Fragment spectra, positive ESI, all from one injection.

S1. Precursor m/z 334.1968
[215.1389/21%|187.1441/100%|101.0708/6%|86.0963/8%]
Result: Likely formula C14H27N3O6 ([M+H]+, ion C14H28N3O6+). Likely class: Polypeptides. (p = 0.99). Retention 440 s.
Annotated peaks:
- 86.0963 C5H12N+
- 101.0708 C4H9N2O+
- 187.1441 C9H19N2O2+
- 215.1389 C10H19N2O3+
Chance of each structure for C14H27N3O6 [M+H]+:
- Thr-Leu-Thr, CC(C)CC(NC(=O)C(N)C(C)O)C(=O)NC(C(=O)O)C(C)O, p=0.19
- Thr-Ile-Thr, CCC(C)C(NC(=O)C(N)C(C)O)C(=O)NC(C(=O)O)C(C)O, p=0.11
- none of these, p=0.70

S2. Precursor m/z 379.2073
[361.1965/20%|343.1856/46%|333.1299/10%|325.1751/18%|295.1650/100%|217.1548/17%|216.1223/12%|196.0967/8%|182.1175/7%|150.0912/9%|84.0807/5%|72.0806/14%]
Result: Likely formula C16H30N2O8 ([M+H]+, ion C16H31N2O8+). Likely class: Carboxylic acids and derivatives. (p = 0.97). Retention 440 s.
Annotated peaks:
- 72.0806 C4H10N+
- 84.0807 C5H10N+
- 150.0912 C9H12NO+
- 182.1175 C10H16NO2+
- 196.0967 C10H14NO3+
- 216.1223 C10H18NO4+
- 217.1548 C10H21N2O3+
- 295.1650 C15H23N2O4+ (CH8O4 lost)
- 325.1751 C16H25N2O5+ (3 H2O lost)
- 343.1856 C16H27N2O6+ (2 H2O lost)
- 361.1965 C16H29N2O7+ (H2O lost)
Chance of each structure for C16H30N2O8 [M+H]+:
- CC(C)C(NC(=O)C(NCC(=O)C(O)C(O)C(O)CO)C(C)C)C(=O)O (in silico), p=0.15
- CC(C)C(NC(=O)C(NCC1(O)OCC(O)C(O)C1O)C(C)C)C(=O)O (in silico), p=0.04
- none of these, p=0.81

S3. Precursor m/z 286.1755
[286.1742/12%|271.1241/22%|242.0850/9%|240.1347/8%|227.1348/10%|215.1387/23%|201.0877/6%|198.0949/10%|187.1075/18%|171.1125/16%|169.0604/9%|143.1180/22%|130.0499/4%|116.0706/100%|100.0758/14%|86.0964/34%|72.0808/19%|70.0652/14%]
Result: Likely formula C13H23N3O4 ([M+H]+, ion C13H24N3O4+). (p = 0.99). Retention 443 s.
Annotated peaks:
- 70.0652 C4H8N+
- 72.0808 C4H10N+
- 86.0964 C5H12N+
- 100.0758 C5H10NO+
- 116.0706 C5H10NO2+
- 130.0499 C5H8NO3+
- 143.1180 C7H15N2O+
- 169.0604 C7H9N2O3+
- 171.1125 C8H15N2O2+
- 187.1075 C8H15N2O3+ (C5H9NO lost)
- 201.0877 C8H13N2O4+ (C5H11N lost)
- 215.1387 C10H19N2O3+ (C3H5NO lost)
- 240.1347 C11H18N3O3+ (C2H6O lost)
- 286.1742 precursor

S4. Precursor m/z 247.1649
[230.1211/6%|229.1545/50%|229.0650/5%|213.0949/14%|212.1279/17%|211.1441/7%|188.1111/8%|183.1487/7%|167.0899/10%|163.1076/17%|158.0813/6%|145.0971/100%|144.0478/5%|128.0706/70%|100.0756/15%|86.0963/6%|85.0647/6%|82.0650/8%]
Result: Likely formula C11H22N2O4 ([M+H]+, ion C11H23N2O4+). (p = 0.83). Retention 444 s.
Annotated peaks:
- 82.0650 C5H8N+
- 85.0647 C5H9O+
- 86.0963 C5H12N+
- 100.0756 C5H10NO+
- 128.0706 C6H10NO2+
- 145.0971 C6H13N2O2+
- 158.0813 C7H12NO3+ (C4H11NO lost)
- 163.1076 C6H15N2O3+ (C5H8O lost)
- 183.1487 C10H19N2O+ (CH2O2 + H2O lost)
- 211.1441 C11H19N2O2+ (2 H2O lost)
- 212.1279 C11H18NO3+ (H2O + NH3 lost)
- 229.1545 C11H21N2O3+ (H2O lost)

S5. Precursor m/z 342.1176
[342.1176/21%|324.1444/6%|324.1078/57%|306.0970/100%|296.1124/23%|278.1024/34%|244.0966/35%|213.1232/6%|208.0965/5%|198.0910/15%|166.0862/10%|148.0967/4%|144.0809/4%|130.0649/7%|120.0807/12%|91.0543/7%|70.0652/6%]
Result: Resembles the [M+H]+ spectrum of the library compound (O=CC(NC(Cc1ccccc1)C(=O)O)C(O)C(O)C(O)CO, m/z 328.1391); the precursor differs by +O -H2. Ion C15H20NO8+, neutral C15H19NO8. The scaffold is a hypothesis. Retention 444 s.
Annotated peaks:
- 91.0543 C7H7+
- 120.0807 C8H10N+
- 130.0649 C9H8N+
- 144.0809 C10H10N+
- 166.0862 C9H12NO2+
- 198.0910 C13H12NO+
- 208.0965 C11H14NO3+
- 244.0966 C14H14NO3+ (CH6O5 lost)
- 278.1024 C14H16NO5+ (CH2O2 + H2O lost)
- 296.1124 C14H18NO6+ (CH2O2 lost)
- 306.0970 C15H16NO6+ (2 H2O lost)
- 324.1078 C15H18NO7+ (H2O lost)
- 342.1176 precursor

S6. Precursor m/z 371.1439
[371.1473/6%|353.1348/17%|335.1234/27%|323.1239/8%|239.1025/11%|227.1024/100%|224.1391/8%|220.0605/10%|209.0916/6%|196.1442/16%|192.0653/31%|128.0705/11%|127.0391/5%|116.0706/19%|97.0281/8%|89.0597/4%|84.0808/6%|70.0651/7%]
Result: The ion is C16H23N2O8+. Likely class: Carboxylic acids and derivatives. (p = 1.00). Retention 446 s.
Annotated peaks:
- 70.0651 C4H8N+
- 84.0808 C5H10N+
- 89.0597 C4H9O2+
- 97.0281 C5H5O2+
- 116.0706 C5H10NO2+
- 127.0391 C6H7O3+
- 128.0705 C6H10NO2+
- 192.0653 C10H10NO3+
- 209.0916 C10H13N2O3+
- 220.0605 C11H10NO4+
- 227.1024 C10H15N2O4+
- 239.1025 C11H15N2O4+
- 323.1239 C15H19N2O6+ (CH4O2 lost)
- 335.1234 C16H19N2O6+ (2 H2O lost)
- 353.1348 C16H21N2O7+ (H2O lost)
- 371.1473 precursor

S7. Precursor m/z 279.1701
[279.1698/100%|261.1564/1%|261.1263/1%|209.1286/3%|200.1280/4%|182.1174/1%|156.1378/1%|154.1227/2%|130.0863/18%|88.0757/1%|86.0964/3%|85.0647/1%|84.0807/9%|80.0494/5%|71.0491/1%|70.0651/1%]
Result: Best ion formula, uncertain: C15H23N2O3+. Likely class: Carboxylic acids and derivatives. (p = 0.78). Retention 446 s.
Annotated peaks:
- 70.0651 C4H8N+
- 71.0491 C4H7O+
- 80.0494 C5H6N+
- 84.0807 C5H10N+
- 85.0647 C5H9O+
- 86.0964 C5H12N+
- 88.0757 C4H10NO+
- 130.0863 C6H12NO2+
- 154.1227 C9H16NO+
- 156.1378 C9H18NO+
- 182.1174 C10H16NO2+ (C5H7NO lost)
- 200.1280 C10H18NO3+ (C5H5N lost)
- 209.1286 C11H17N2O2+ (C4H6O lost)
- 279.1698 precursor

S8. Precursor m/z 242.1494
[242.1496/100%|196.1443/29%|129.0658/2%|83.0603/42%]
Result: The ion is C11H20N3O3+. Likely class: Carboxylic acids and derivatives. (p = 0.99). Retention 448 s.
Annotated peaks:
- 83.0603 C4H7N2+
- 129.0658 C5H9N2O2+
- 196.1443 C10H18N3O+ (CH2O2 lost)
- 242.1496 precursor

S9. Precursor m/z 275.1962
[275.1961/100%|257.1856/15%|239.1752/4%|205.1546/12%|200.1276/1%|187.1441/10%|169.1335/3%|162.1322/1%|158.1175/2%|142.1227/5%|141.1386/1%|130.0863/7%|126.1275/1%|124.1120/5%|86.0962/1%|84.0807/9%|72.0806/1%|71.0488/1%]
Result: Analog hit: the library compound | CC(=O)NC(CCCCNC(C)CO)C(=O)O | [M+H]+ | delta +28.0313 | +C2H4. Likely C13H26N2O4, observed as [M+H]+. Treat the relationship as a lead only. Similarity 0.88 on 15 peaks. Retention 448 s.
Annotated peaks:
- 84.0807 C5H10N+
- 86.0962 C5H12N+
- 124.1120 C8H14N+
- 126.1275 C8H16N+
- 130.0863 C6H12NO2+
- 141.1386 C8H17N2+
- 142.1227 C8H16NO+
- 158.1175 C8H16NO2+
- 169.1335 C9H17N2O+
- 187.1441 C9H19N2O2+ (C4H8O2 lost)
- 200.1276 C10H18NO3+ (C3H9NO lost)
- 205.1546 C9H21N2O3+ (C4H6O lost)
- 239.1752 C13H23N2O2+ (2 H2O lost)
- 257.1856 C13H25N2O3+ (H2O lost)
- 275.1961 precursor

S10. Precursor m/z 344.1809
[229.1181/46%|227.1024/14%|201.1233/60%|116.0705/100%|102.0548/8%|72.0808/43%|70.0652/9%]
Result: Likely formula C15H25N3O6 ([M+H]+, ion C15H26N3O6+). Likely class: Carboxylic acids and derivatives. (p = 1.00). Retention 448 s.
Annotated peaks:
- 70.0652 C4H8N+
- 72.0808 C4H10N+
- 102.0548 C4H8NO2+
- 116.0705 C5H10NO2+
- 201.1233 C9H17N2O3+
- 227.1024 C10H15N2O4+
- 229.1181 C10H17N2O4+
Chance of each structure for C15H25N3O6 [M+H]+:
- Val-Glu-Pro, CC(C)C(N)C(=O)NC(CCC(=O)O)C(=O)N1CCCC1C(=O)O, p=0.38
- Glu-Val-Pro, CC(C)C(NC(=O)C(N)CCC(=O)O)C(=O)N1CCCC1C(=O)O, p=0.11
- none of these, p=0.51

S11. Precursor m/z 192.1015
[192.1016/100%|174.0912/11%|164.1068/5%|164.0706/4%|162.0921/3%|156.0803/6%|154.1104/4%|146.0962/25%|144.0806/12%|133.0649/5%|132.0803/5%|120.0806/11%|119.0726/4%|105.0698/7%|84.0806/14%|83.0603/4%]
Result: The ion is C11H14NO2+. (p = 1.00). Retention 450 s.
Annotated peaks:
- 84.0806 C5H10N+
- 105.0698 C8H9+ (C3H5NO2 lost)
- 119.0726 C8H9N+•
- 120.0806 C8H10N+ (C3H4O2 lost)
- 132.0803 C9H10N+ (C2H4O2 lost)
- 133.0649 C9H9O+ (C2H5NO lost)
- 144.0806 C10H10N+ (CH4O2 lost)
- 146.0962 C10H12N+ (CH2O2 lost)
- 156.0803 C11H10N+ (2 H2O lost)
- 162.0921 C10H12NO+ (CH2O lost)
- 164.0706 C9H10NO2+ (C2H4 lost)
- 164.1068 C10H14NO+ (CO lost)
- 174.0912 C11H12NO+ (H2O lost)
- 192.1016 precursor

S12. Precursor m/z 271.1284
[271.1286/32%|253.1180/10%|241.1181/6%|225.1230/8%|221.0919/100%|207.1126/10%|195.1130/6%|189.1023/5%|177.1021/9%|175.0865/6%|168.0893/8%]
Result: Likely formula C12H18N2O5 ([M+H]+, ion C12H19N2O5+). (p = 0.92). Retention 450 s.
Annotated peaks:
- 175.0865 C10H11N2O+ (C2H8O4 lost)
- 177.1021 C10H13N2O+ (C2H6O4 lost)
- 189.1023 C11H13N2O+ (CH6O4 lost)
- 195.1130 C10H15N2O2+ (C2H4O3 lost)
- 207.1126 C11H15N2O2+ (CH2O2 + H2O lost)
- 221.0919 C11H13N2O3+ (CH6O2 lost)
- 225.1230 C11H17N2O3+ (CH2O2 lost)
- 241.1181 C11H17N2O4+ (CH2O lost)
- 253.1180 C12H17N2O4+ (H2O lost)
- 271.1286 precursor

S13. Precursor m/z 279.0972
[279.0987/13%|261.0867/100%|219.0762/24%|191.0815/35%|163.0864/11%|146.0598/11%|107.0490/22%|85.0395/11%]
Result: Likely formula C13H14N2O5 ([M+H]+, ion C13H15N2O5+). Likely class: Carboxylic acids and derivatives. (p = 0.99). Retention 450 s.
Annotated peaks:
- 85.0395 C3H5N2O+
- 107.0490 C7H7O+
- 146.0598 C9H8NO+
- 163.0864 C9H11N2O+
- 191.0815 C10H11N2O2+ (C3H4O3 lost)
- 219.0762 C11H11N2O3+ (C2H4O2 lost)
- 261.0867 C13H13N2O4+ (H2O lost)
- 279.0987 precursor
Chance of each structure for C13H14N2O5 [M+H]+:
- O=C(O)CC1NC(=O)C(Cc2ccc(O)cc2)NC1=O (in silico), p=0.19
- none of these, p=0.81

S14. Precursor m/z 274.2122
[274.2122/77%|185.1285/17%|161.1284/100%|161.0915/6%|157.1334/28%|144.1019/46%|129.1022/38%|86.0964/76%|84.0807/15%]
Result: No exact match. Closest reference: isoleucyl-lysine, CCC(C)C(N)C(=O)NC(CCCCN)C(=O)O ([M+H]+ 260.1969), shifted by +14.0157 (+CH2). Likely C13H27N3O3, observed as [M+H]+. The link is tentative. Retention 452 s.
Annotated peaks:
- 84.0807 C5H10N+
- 86.0964 C5H12N+
- 129.1022 C6H13N2O+
- 144.1019 C7H14NO2+
- 157.1334 C8H17N2O+
- 161.1284 C7H17N2O2+
- 274.2122 precursor

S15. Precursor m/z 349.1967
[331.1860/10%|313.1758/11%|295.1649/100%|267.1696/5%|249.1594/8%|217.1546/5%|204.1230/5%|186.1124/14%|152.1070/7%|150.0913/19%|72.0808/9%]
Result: Likely formula C15H28N2O7 ([M+H]+, ion C15H29N2O7+). Likely class: Carboxylic acids and derivatives. (p = 0.91). Retention 452 s.
Annotated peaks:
- 72.0808 C4H10N+
- 150.0913 C9H12NO+
- 152.1070 C9H14NO+
- 186.1124 C9H16NO3+
- 204.1230 C9H18NO4+
- 217.1546 C10H21N2O3+
- 249.1594 C14H21N2O2+
- 267.1696 C14H23N2O3+ (CH6O4 lost)
- 295.1649 C15H23N2O4+ (3 H2O lost)
- 313.1758 C15H25N2O5+ (2 H2O lost)
- 331.1860 C15H27N2O6+ (H2O lost)

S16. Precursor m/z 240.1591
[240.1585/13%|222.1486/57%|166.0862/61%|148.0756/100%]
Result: Putatively Salbutamol (C13H21NO3, [M+H]+): CC(C)(C)NCC(O)c1ccc(O)c(CO)c1. Belongs to Benzenoids / Benzene and substituted derivatives. Retention 456 s.
Annotated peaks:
- 166.0862 C9H12NO2+ (C4H10O lost)
- 222.1486 C13H20NO2+ (H2O lost)
- 240.1585 precursor

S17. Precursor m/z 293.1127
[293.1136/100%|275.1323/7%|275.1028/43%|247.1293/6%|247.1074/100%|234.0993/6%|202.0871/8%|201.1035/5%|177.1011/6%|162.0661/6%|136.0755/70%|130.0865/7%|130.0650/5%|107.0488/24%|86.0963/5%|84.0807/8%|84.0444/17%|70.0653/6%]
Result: Likely formula C14H16N2O5 ([M+H]+, ion C14H17N2O5+). Likely class: Carboxylic acids and derivatives. (p = 0.94). Retention 457 s.
Annotated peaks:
- 70.0653 C4H8N+
- 84.0444 C4H6NO+
- 84.0807 C5H10N+
- 86.0963 C5H12N+
- 107.0488 C7H7O+
- 130.0650 C9H8N+
- 130.0865 C6H12NO2+
- 136.0755 C8H10NO+
- 202.0871 C12H12NO2+ (C2H5NO3 lost)
- 247.1074 C13H15N2O3+ (CH2O2 lost)
- 275.1028 C14H15N2O4+ (H2O lost)
- 293.1136 precursor
Chance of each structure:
- O=C(O)CCC1NC(=O)C(Cc2ccc(O)cc2)NC1=O as [M+H]+ (in silico), p=0.16
- alpha-Glutamyl-Tyrosine, NC(CCC(=O)O)C(=O)NC(Cc1ccc(O)cc1)C(=O)O as [M+H-H2O]+, p=0.05
- none of these, p=0.79

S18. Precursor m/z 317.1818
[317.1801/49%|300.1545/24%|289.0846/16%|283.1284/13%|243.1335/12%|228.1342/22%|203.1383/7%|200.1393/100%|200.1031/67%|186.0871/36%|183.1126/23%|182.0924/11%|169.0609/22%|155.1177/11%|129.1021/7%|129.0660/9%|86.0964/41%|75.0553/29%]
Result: Likely formula C13H24N4O5 ([M+H]+, ion C13H25N4O5+). (p = 0.98). Retention 457 s.
Annotated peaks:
- 75.0553 C2H7N2O+
- 86.0964 C5H12N+
- 129.0660 C5H9N2O2+
- 129.1021 C6H13N2O+
- 155.1177 C8H15N2O+
- 169.0609 C7H9N2O3+
- 182.0924 C8H12N3O2+
- 183.1126 C9H15N2O2+
- 186.0871 C7H12N3O3+
- 200.1031 C8H14N3O3+
- 200.1393 C9H18N3O2+
- 203.1383 C9H19N2O3+
- 228.1342 C10H18N3O3+ (C3H7NO2 lost)
- 243.1335 C11H19N2O4+ (C2H6N2O lost)
- 300.1545 C13H22N3O5+ (NH3 lost)
- 317.1801 precursor

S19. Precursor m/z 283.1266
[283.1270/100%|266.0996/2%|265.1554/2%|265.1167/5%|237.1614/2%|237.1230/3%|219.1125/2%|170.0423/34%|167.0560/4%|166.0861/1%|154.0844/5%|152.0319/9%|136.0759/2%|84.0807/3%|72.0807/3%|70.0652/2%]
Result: Likely formula C11H20N2O5 ([M+Na]+, ion C11H20N2NaO5+). Likely class: Carboxylic acids and derivatives. (p = 0.94). Retention 458 s.
Annotated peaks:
- 70.0652 C4H8N+
- 72.0807 C4H10N+
- 84.0807 C5H10N+
- 136.0759 C8H10NO+
- 152.0319 C5H7NNaO3+
- 154.0844 C6H13NNaO2+
- 166.0861 C9H12NO2+
- 170.0423 C5H9NNaO4+
- 265.1167 C11H18N2NaO4+ (H2O lost)
- 266.0996 C11H17NNaO5+ (NH3 lost)
- 283.1270 precursor
Chance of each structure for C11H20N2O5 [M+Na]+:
- gamma-Glutamylleucine, CC(C)CC(NC(=O)CCC(N)C(=O)O)C(=O)O, p=0.13
- gamma-Glu-Ile, CCC(C)C(NC(=O)CCC(N)C(=O)O)C(=O)O, p=0.05
- Leu-Glu, CC(C)CC(N)C(=O)NC(CCC(=O)O)C(=O)O, p=0.04
- Glu-Leu, CC(C)CC(NC(=O)C(N)CCC(=O)O)C(=O)O, p=0.03
- none of these, p=0.75

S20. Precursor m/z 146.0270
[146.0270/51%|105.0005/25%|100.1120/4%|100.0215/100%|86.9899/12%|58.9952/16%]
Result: The ion is C5H8NO2S+. Likely class: Carboxylic acids and derivatives. Possibly formed in the source. (p = 1.00). Retention 459 s.
Annotated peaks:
- 58.9952 C2H3S+ (C3H5NO2 lost)
- 86.9899 C3H3OS+ (C2H5NO lost)
- 100.0215 C4H6NS+ (CH2O2 lost)
- 105.0005 C3H5O2S+ (C2H3N lost)
- 146.0270 precursor

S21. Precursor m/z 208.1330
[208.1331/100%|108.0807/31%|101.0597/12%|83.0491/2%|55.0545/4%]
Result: The ion is C12H18NO2+. (p = 1.00). Retention 459 s.
Annotated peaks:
- 55.0545 C4H7+
- 83.0491 C5H7O+
- 101.0597 C5H9O2+
- 108.0807 C7H10N+
- 208.1331 precursor

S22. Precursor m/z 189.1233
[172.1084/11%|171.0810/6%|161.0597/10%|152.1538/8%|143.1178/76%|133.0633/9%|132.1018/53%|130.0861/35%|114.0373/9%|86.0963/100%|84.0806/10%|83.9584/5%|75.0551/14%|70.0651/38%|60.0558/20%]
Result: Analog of Gly-Val (CC(C)C(N=C(O)CN)C(=O)O); mass difference +14.0157, +CH2. Ion C8H17N2O3+, neutral C8H16N2O3. The link is tentative. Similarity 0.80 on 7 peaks. Retention 461 s.
Annotated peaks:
- 70.0651 C4H8N+
- 84.0806 C5H10N+
- 86.0963 C5H12N+
- 130.0861 C6H12NO2+ (C2H5NO lost)
- 132.1018 C6H14NO2+ (C2H3NO lost)
- 143.1178 C7H15N2O+ (CH2O2 lost)

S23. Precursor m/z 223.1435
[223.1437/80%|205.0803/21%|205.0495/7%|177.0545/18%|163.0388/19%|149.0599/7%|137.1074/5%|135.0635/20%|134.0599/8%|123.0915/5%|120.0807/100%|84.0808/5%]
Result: The ion is C12H19N2O2+. (p = 0.92). Retention 462 s.
Annotated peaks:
- 84.0808 C5H10N+
- 120.0807 C8H10N+
- 123.0915 C7H11N2+
- 134.0599 C8H8NO+ (C4H11NO lost)
- 137.1074 C8H13N2+ (C4H6O2 lost)
- 149.0599 C9H9O2+ (C3H10N2 lost)
- 223.1437 precursor

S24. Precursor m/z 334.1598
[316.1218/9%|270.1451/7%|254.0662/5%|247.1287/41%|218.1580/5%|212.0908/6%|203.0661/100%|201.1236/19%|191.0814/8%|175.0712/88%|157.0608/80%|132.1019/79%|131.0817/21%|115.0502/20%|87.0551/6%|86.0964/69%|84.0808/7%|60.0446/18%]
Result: Likely formula C13H23N3O7 ([M+H]+, ion C13H24N3O7+). (p = 0.97). Retention 462 s.
Annotated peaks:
- 60.0446 C2H6NO+
- 84.0808 C5H10N+
- 86.0964 C5H12N+
- 87.0551 C3H7N2O+
- 115.0502 C4H7N2O2+
- 131.0817 C5H11N2O2+
- 132.1019 C6H14NO2+
- 157.0608 C6H9N2O3+
- 175.0712 C6H11N2O4+
- 191.0814 C10H11N2O2+
- 201.1236 C9H17N2O3+
- 203.0661 C7H11N2O5+
- 212.0908 C10H14NO4+
- 247.1287 C10H19N2O5+ (C3H5NO2 lost)
- 270.1451 C12H20N3O4+ (CH2O2 + H2O lost)
Chance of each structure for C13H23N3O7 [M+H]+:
- Ser-Asp-Leu, CC(C)CC(NC(=O)C(CC(=O)O)NC(=O)C(N)CO)C(=O)O, p=0.08
- Ser-Asp-Ile, CCC(C)C(NC(=O)C(CC(=O)O)NC(=O)C(N)CO)C(=O)O, p=0.05
- none of these, p=0.87

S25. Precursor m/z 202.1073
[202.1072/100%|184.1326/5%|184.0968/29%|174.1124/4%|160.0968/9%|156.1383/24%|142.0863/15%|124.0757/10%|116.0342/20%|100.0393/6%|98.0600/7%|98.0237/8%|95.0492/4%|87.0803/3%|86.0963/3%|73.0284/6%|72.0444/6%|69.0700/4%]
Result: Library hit: pantothenic acid; C9H17NO5; [M+H-H2O]+; CC(C)(CO)C(O)C(=O)NCCC(=O)O. Belongs to Organic oxygen compounds / Organooxygen compounds. Retention 463 s.
Annotated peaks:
- 69.0700 C5H9+
- 72.0444 C3H6NO+
- 73.0284 C3H5O2+
- 86.0963 C5H12N+
- 87.0803 C5H11O+
- 95.0492 C6H7O+
- 98.0237 C4H4NO2+
- 100.0393 C4H6NO2+
- 116.0342 C4H6NO3+ (piece *C(=O)NCCC(=O)O)
- 124.0757 C7H10NO+ (C2H6O3 lost)
- 142.0863 C7H12NO2+ (C2H4O2 lost)
- 160.0968 C7H14NO3+ (C2H2O lost)
- 174.1124 C8H16NO3+ (CO lost)
- 184.0968 C9H14NO3+ (H2O lost)
- 202.1072 precursor

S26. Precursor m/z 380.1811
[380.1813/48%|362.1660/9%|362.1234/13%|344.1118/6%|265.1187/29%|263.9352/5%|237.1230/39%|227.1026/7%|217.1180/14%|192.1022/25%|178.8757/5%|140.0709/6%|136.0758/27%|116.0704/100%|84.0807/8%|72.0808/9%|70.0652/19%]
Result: Likely formula C18H25N3O6 ([M+H]+, ion C18H26N3O6+). Likely class: Carboxylic acids and derivatives. (p = 0.92). Retention 464 s.
Annotated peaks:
- 70.0652 C4H8N+
- 72.0808 C4H10N+
- 84.0807 C5H10N+
- 116.0704 C5H10NO2+
- 136.0758 C8H10NO+
- 140.0709 C7H10NO2+
- 192.1022 C11H14NO2+
- 217.1180 C9H17N2O4+
- 227.1026 C10H15N2O4+
- 237.1230 C12H17N2O3+
- 265.1187 C13H17N2O4+
- 380.1813 precursor
Chance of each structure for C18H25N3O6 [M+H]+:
- Thr-Tyr-Pro, CC(O)C(N)C(=O)NC(Cc1ccc(O)cc1)C(=O)N1CCCC1C(=O)O, p=0.17
- Tyr-Thr-Pro, CC(O)C(NC(=O)C(N)Cc1ccc(O)cc1)C(=O)N1CCCC1C(=O)O, p=0.07
- none of these, p=0.76

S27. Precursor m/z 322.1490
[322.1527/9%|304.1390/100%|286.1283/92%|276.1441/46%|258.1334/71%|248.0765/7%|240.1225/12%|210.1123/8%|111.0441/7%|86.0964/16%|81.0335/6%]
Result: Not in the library, but it fragments like a known compound (CC(C)CC(NC(C=O)C(O)C(O)C(O)CO)C(=O)O) offset by +27.9949 = +CO. So [M+H]+ of C13H23NO8. The formula is firmer than the structure. Retention 465 s.
Annotated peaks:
- 86.0964 C5H12N+
- 210.1123 C11H16NO3+
- 240.1225 C12H18NO4+ (CH6O4 lost)
- 248.0765 C9H14NO7+ (C4H10O lost)
- 258.1334 C12H20NO5+ (CH2O2 + H2O lost)
- 276.1441 C12H22NO6+ (CH2O2 lost)
- 286.1283 C13H20NO6+ (2 H2O lost)
- 304.1390 C13H22NO7+ (H2O lost)
- 322.1527 precursor

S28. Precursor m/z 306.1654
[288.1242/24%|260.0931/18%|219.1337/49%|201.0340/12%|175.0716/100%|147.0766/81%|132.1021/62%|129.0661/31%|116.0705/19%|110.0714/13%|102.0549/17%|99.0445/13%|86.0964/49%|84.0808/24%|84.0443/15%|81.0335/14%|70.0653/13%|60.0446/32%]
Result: Likely formula C12H23N3O6 ([M+H]+, ion C12H24N3O6+). Likely class: Polypeptides. (p = 0.95). Retention 466 s.
Annotated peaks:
- 60.0446 C2H6NO+
- 70.0653 C4H8N+
- 81.0335 C5H5O+
- 84.0443 C4H6NO+
- 84.0808 C5H10N+
- 86.0964 C5H12N+
- 99.0445 C5H7O2+
- 102.0549 C4H8NO2+
- 110.0714 C5H8N3+
- 116.0705 C5H10NO2+
- 129.0661 C5H9N2O2+
- 132.1021 C6H14NO2+
- 147.0766 C5H11N2O3+
- 175.0716 C6H11N2O4+
- 219.1337 C9H19N2O4+ (C3H5NO2 lost)
Chance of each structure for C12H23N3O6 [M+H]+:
- Ser-Ser-Leu, CC(C)CC(NC(=O)C(CO)NC(=O)C(N)CO)C(=O)O, p=0.49
- Ser-Ser-Ile, CCC(C)C(NC(=O)C(CO)NC(=O)C(N)CO)C(=O)O, p=0.10
- none of these, p=0.41

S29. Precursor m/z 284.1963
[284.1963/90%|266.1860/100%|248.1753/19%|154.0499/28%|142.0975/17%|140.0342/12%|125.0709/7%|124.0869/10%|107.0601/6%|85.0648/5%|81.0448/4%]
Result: Likely formula C14H25N3O3 ([M+H]+, ion C14H26N3O3+). (p = 0.79). Retention 467 s.
Annotated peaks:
- 81.0448 C4H5N2+
- 85.0648 C5H9O+
- 107.0601 C6H7N2+
- 124.0869 C6H10N3+
- 125.0709 C6H9N2O+
- 140.0342 C6H6NO3+
- 142.0975 C6H12N3O+
- 154.0499 C7H8NO3+
- 248.1753 C14H22N3O+ (2 H2O lost)
- 266.1860 C14H24N3O2+ (H2O lost)
- 284.1963 precursor
Chance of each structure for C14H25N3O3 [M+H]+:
- CCC(O)CCCCC(=O)NC(CO)Cc1cnc[nH]1 (in silico), p=0.07
- O=C(CCCCCCCO)NC(CO)Cc1cnc[nH]1 (in silico), p=0.04
- none of these, p=0.89

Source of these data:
Source: Homo sapiens
Treatment: omnivore diet
Material: stool
Method: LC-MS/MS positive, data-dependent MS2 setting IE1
Extract: wet
Title: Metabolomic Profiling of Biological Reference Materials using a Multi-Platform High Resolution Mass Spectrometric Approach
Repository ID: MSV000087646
